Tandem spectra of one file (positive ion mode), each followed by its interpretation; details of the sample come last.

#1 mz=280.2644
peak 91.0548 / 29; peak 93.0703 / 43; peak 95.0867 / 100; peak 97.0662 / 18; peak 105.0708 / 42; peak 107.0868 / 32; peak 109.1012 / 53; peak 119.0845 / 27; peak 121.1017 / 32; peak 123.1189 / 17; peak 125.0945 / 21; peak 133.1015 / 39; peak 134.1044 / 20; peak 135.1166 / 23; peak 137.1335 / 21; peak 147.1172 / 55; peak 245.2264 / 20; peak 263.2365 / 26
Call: Composition C18H34NO+; not identified further. (p = 0.99). Elutes at 444 s.
Fragment ions: 91.0548: C7H7+ | 93.0703: C7H9+ | 95.0867: C7H11+ | 97.0662: C6H9O+ | 105.0708: C8H9+ | 107.0868: C8H11+ | 109.1012: C8H13+ | 119.0845: C9H11+ | 121.1017: C9H13+ | 123.1189: C9H15+ | 125.0945: C8H13O+ | 133.1015: C10H13+ | 135.1166: C10H15+ | 137.1335: C10H17+ | 147.1172: C11H15+ | 245.2264: C18H29+ (H2O + NH3 lost) | 263.2365: C18H31O+ (NH3 lost)

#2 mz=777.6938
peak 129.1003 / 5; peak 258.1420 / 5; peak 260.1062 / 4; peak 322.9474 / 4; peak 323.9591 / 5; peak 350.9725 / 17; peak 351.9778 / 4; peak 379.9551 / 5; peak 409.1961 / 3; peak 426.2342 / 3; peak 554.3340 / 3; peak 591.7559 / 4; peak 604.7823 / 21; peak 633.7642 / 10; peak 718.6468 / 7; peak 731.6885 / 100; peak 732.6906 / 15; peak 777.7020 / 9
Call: Composition C47H94NaO6+; not identified further. Likely class: Carboxylic acids and derivatives. (p = 0.92). Elutes at 283 s.
Fragment ions: 731.6885: C46H92NaO4+ (CH2O2 lost) | 777.7020: precursor

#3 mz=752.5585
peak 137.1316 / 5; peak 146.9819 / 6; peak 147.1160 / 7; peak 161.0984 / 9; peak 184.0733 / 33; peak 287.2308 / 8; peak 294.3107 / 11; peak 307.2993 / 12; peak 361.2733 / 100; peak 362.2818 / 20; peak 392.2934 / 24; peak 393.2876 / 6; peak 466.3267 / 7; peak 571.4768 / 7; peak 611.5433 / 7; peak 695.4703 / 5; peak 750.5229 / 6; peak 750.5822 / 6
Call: Composition C43H79NO7P+; not identified further. Likely class: Glycerophospholipids. (p = 0.91). Elutes at 611 s.
Fragment ions: 137.1316: C10H17+ | 147.1160: C11H15+ | 307.2993: C21H39O+ | 361.2733: C23H37O3+ | 466.3267: C23H49NO6P+ | 571.4768: C37H63O4+ | 611.5433: C41H71O3+

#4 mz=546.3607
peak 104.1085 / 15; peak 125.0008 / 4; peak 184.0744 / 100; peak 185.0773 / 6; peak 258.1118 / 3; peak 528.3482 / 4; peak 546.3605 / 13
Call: Composition C28H53NO7P+; not identified further. Likely class: Glycerophospholipids. (p = 1.00). Elutes at 393 s.
Fragment ions: 104.1085: C5H14NO+ | 125.0008: C2H6O4P+ | 546.3605: precursor

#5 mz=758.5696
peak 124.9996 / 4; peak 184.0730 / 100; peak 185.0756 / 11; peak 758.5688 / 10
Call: phosphatidylcholine; PC 34:2; C42H80NO8P; [M+H]+. Elutes at 729 s.

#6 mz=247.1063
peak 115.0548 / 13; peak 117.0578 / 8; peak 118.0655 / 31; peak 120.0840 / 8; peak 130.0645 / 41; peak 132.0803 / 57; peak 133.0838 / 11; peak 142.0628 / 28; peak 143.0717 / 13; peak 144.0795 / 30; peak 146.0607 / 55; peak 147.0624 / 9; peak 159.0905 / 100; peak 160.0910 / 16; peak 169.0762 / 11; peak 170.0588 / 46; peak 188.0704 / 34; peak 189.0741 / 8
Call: [M+H]+, C13H14N2O3, CC(=O)NC(Cc1c[nH]c2ccccc12)C(=O)O, N-Acetyltryptophan [level 2]. Class: Carboxylic acids and derivatives. Elutes at 187 s.
Fragment ions: 115.0548: C9H7+ | 118.0655: C8H8N+ | 130.0645: C9H8N+ indolylmethyl (quinolinium) | 132.0803: C9H10N+ | 143.0717: C7H11O3+ | 144.0795: C10H10N+ | 146.0607: C9H8NO+ | 159.0905: C10H11N2+ tryptophan immonium | 169.0762: C11H9N2+ (C2H6O3 lost) | 170.0588: C11H8NO+ (C2H7NO2 lost) | 188.0704: C11H10NO2+ (C2H5NO lost)

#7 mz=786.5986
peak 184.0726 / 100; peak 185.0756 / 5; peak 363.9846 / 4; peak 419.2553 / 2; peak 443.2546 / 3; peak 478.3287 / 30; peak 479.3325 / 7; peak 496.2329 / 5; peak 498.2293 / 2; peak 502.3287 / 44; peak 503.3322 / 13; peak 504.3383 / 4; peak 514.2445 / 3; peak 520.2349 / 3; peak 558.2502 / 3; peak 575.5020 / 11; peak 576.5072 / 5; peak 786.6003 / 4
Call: Lipid: PC 36:2 (C44H84NO8P, [M+H]+). Elutes at 731 s.
Fragment ions: 478.3287: C24H49NO6P+ | 502.3287: C26H49NO6P+ | 786.6003: precursor

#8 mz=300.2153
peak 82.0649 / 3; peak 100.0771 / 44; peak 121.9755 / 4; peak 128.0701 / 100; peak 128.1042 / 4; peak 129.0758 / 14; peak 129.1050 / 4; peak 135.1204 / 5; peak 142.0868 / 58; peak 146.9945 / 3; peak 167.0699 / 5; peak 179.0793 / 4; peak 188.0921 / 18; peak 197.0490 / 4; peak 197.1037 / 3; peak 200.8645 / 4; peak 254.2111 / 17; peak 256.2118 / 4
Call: Ion C16H30NO4+, likely [M+H]+ of C16H29NO4; structure open. Likely class: Carboxylic acids and derivatives. (p = 0.95). Elutes at 269 s.
Fragment ions: 100.0771: C5H10NO+ | 128.0701: C6H10NO2+ | 142.0868: C7H12NO2+ | 188.0921: C8H14NO4+ | 254.2111: C15H28NO2+ (CH2O2 lost)
Ranked candidates for C16H29NO4 [M+H]+: 4-(2-ethylhexoxy)-4-oxo-2-pyrrolidin-1-ylbutanoic acid, CCCCC(CC)COC(=O)CC(C(=O)O)N1CCCC1 0.22 | CCCCC(CC)COC(=O)CCN1CCCC1C(=O)O (in silico) 0.08 | other 0.70

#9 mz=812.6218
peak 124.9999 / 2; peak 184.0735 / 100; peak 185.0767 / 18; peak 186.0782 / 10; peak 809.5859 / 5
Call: Fragments are those of a phosphatidylcholine. Mass fits PC 38:3, C46H86NO8P, as [M+H]+. Elutes at 508 s.

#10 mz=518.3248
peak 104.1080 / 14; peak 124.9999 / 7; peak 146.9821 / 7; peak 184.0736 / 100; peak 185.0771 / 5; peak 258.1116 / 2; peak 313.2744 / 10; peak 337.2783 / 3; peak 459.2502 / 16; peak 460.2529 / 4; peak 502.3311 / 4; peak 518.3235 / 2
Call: Composition C24H50NNaO7P+; not identified further. Likely class: Glycerophospholipids. (p = 1.00). Elutes at 388 s.
Fragment ions: 104.1080: C5H14NO+ | 146.9821: C2H5NaO4P+ | 313.2744: C19H37O3+ | 459.2502: C21H41NaO7P+ (C3H9N lost) | 518.3235: precursor

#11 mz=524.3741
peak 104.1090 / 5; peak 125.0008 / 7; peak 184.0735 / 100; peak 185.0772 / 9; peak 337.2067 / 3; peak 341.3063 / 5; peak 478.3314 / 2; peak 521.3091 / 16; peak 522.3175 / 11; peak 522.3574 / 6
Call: Composition C26H55NO7P+; not identified further. Likely class: Glycerophospholipids. (p = 1.00). Elutes at 420 s.
Fragment ions: 104.1090: C5H14NO+ | 125.0008: C2H6O4P+ | 341.3063: C21H41O3+

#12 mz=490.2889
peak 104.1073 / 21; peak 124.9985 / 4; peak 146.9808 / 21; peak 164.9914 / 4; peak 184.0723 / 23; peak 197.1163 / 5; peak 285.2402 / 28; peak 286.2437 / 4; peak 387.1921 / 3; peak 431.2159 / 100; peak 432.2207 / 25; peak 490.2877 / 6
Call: C22H46NO7P, [M+Na]+: LPC 14:0 or an isomer (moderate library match). Branching and the place of the chain on the backbone are not determined. Compound class: lysophosphatidylcholine. Elutes at 355 s.
Fragment ions: 104.1073: C5H14NO+ | 146.9808: C2H5NaO4P+ | 285.2402: C17H33O3+ | 387.1921: C17H33NaO6P+ | 431.2159: C19H37NaO7P+ (C3H9N lost) | 490.2877: precursor

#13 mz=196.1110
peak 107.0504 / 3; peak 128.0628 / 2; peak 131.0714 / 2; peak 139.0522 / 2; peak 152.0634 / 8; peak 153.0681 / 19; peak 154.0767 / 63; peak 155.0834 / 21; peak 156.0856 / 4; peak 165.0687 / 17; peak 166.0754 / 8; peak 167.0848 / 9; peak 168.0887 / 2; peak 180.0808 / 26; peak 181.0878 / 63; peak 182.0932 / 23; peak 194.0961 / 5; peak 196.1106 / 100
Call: Composition C14H14N+; not identified further. (p = 0.99). Elutes at 280 s.
Fragment ions: 165.0687: C13H9+ (CH5N lost) | 167.0848: C13H11+ (CH3N lost) | 180.0808: C13H10N+ (CH4 lost) | 196.1106: precursor

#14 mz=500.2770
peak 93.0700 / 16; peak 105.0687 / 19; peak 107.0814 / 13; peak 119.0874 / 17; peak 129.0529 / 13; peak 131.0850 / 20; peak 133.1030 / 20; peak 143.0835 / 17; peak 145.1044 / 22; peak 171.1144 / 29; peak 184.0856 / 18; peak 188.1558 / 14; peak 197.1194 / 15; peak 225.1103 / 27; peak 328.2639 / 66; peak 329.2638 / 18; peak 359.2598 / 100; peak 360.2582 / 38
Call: Level 3: LPE 20:5 | C25H42NO7P | [M+H]+. Elutes at 358 s.
Fragment ions: 93.0700: C7H9+ | 105.0687: C8H9+ | 119.0874: C9H11+ | 129.0529: C6H9O3+ | 131.0850: C10H11+ | 133.1030: C10H13+ | 197.1194: C11H17O3+ | 225.1103: C12H17O4+ | 328.2639: C22H34NO+ | 359.2598: C23H35O3+

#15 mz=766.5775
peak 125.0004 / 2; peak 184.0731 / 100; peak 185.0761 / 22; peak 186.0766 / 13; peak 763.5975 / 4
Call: ether phosphatidylcholine; PC O-36:5; C44H80NO7P; [M+H]+. Elutes at 556 s.

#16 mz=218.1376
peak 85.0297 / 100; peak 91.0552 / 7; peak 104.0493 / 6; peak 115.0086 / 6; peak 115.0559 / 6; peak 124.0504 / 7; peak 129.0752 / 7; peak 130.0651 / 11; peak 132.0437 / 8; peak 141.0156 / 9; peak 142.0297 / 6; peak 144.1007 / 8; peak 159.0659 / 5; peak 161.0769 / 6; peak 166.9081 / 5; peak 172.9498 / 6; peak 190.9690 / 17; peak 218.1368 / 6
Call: Composition C10H20NO4+; not identified further. (p = 0.92). Elutes at 23 s.
Fragment ions: 85.0297: C4H5O2+ | 91.0552: C7H7+ | 104.0493: C7H6N+ | 115.0559: C9H7+ | 130.0651: C9H8N+ (CH12O4 lost) | 144.1007: C7H14NO2+ (C3H6O2 lost) | 159.0659: C7H11O4+ (C3H9N lost) | 218.1368: precursor

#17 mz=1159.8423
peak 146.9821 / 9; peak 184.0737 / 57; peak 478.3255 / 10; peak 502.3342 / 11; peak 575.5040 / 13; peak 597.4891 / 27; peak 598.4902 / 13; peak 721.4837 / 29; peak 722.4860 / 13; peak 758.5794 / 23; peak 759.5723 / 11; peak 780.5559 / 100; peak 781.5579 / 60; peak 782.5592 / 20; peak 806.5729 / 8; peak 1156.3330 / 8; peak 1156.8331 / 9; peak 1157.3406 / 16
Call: No annotation. Elutes at 462 s.

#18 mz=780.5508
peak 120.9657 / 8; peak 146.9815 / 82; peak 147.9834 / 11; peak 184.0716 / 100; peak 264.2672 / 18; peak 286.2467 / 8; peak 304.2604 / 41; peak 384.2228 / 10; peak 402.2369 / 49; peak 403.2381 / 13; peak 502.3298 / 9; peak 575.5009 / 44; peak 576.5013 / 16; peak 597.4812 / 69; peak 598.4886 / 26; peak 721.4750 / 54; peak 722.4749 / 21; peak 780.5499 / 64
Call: Composition C42H80NNaO8P+; not identified further. Likely class: Glycerophospholipids. (p = 0.97). Elutes at 350 s.
Fragment ions: 146.9815: C2H5NaO4P+ | 304.2604: C18H35NNaO+ | 721.4750: C39H71NaO8P+ (C3H9N lost) | 722.4749: C38H70NNaO8P+ (C4H10 lost) | 780.5499: precursor

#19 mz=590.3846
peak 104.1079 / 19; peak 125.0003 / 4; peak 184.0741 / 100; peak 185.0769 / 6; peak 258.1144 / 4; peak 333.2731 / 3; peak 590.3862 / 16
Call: Composition C30H57NO8P+; not identified further. Likely class: Glycerophospholipids. (p = 0.99). Elutes at 417 s.
Fragment ions: 104.1079: C5H14NO+ | 590.3862: precursor

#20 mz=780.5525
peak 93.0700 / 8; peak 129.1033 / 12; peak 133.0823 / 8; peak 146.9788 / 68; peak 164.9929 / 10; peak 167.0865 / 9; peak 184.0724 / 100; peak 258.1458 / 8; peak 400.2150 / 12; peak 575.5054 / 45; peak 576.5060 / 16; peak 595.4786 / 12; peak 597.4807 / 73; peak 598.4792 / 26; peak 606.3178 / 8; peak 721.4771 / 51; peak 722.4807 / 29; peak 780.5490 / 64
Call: Composition C42H80NNaO8P+; not identified further. Likely class: Glycerophospholipids. (p = 0.97). Elutes at 328 s.
Fragment ions: 93.0700: C7H9+ | 164.9929: C2H7NaO5P+ | 167.0865: C13H11+ | 721.4771: C39H71NaO8P+ (C3H9N lost) | 722.4807: C38H70NNaO8P+ (C4H10 lost) | 780.5490: precursor

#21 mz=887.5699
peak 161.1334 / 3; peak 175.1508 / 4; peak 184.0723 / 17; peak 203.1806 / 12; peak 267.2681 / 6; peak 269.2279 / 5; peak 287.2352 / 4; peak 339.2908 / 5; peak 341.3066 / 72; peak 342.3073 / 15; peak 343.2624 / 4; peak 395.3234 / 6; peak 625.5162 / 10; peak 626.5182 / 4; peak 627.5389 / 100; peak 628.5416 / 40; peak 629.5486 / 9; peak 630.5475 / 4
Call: Ion C47H84O13P+, likely [M+H]+ of C47H83O13P; structure open. Likely class: Glycerophospholipids. (p = 0.96). Elutes at 441 s.
Fragment ions: 203.1806: C15H23+ | 267.2681: C18H35O+ | 269.2279: C20H29+ | 287.2352: C20H31O+ | 339.2908: C21H39O3+ | 341.3066: C21H41O3+ | 627.5389: C41H71O4+

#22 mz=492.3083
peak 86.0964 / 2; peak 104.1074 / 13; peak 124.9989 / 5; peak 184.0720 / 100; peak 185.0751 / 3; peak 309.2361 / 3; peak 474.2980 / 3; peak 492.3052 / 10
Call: lysophosphatidylcholine; LPC 16:2; C24H46NO7P; [M+H]+. Double-bond position and branching are not determined. Elutes at 347 s.
Fragment ions: 104.1074: C5H14NO+ | 124.9989: C2H6O4P+ | 492.3052: precursor

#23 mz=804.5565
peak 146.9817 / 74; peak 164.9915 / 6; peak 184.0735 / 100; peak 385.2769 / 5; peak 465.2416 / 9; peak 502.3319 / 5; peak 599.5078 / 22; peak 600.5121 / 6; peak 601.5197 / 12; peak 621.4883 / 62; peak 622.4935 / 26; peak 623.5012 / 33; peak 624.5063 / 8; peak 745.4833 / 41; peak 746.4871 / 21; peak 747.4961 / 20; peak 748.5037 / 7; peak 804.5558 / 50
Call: Composition C44H80NNaO8P+; not identified further. Likely class: Glycerophospholipids. (p = 0.98). Elutes at 478 s.
Fragment ions: 146.9817: C2H5NaO4P+ | 164.9915: C2H7NaO5P+ | 385.2769: C25H37O3+ | 745.4833: C41H71NaO8P+ (C3H9N lost) | 747.4961: C41H73NaO8P+ (C3H7N lost) | 804.5558: precursor

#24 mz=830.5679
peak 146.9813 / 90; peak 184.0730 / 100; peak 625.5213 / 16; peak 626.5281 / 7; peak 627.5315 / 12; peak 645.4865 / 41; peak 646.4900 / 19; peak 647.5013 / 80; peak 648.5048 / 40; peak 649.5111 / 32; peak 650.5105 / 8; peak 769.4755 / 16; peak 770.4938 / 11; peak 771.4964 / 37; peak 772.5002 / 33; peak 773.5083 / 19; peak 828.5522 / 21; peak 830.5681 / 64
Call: Composition C46H82NNaO8P+; not identified further. Likely class: Glycerophospholipids. (p = 0.94). Elutes at 596 s.
Fragment ions: 146.9813: C2H5NaO4P+ | 771.4964: C43H73NaO8P+ (C3H9N lost) | 773.5083: C43H75NaO8P+ (C3H7N lost) | 830.5681: precursor

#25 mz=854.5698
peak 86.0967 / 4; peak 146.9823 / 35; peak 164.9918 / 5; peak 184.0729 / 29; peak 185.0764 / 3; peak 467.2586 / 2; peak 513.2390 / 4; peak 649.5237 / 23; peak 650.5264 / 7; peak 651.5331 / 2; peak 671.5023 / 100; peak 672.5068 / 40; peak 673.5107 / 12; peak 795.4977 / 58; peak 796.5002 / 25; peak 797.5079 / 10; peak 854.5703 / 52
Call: Ion C48H82NNaO8P+, likely [M+Na]+ of C48H82NO8P; structure open. Likely class: Glycerophospholipids. (p = 0.97). Elutes at 531 s.
Fragment ions: 146.9823: C2H5NaO4P+ | 164.9918: C2H7NaO5P+ | 795.4977: C45H73NaO8P+ (C3H9N lost) | 797.5079: C45H75NaO8P+ (C3H7N lost) | 854.5703: precursor

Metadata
Sample origin: Mus musculus
Mass spectrometer: impact
Health: colorectal cancer
Method: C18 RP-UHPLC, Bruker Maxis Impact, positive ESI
Extract: methanol-water (1:1)
Material: caecum tissue
Title: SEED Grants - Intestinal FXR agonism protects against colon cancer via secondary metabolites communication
Tags: SEED Grants, Mouse, GNPS, Metabolomics
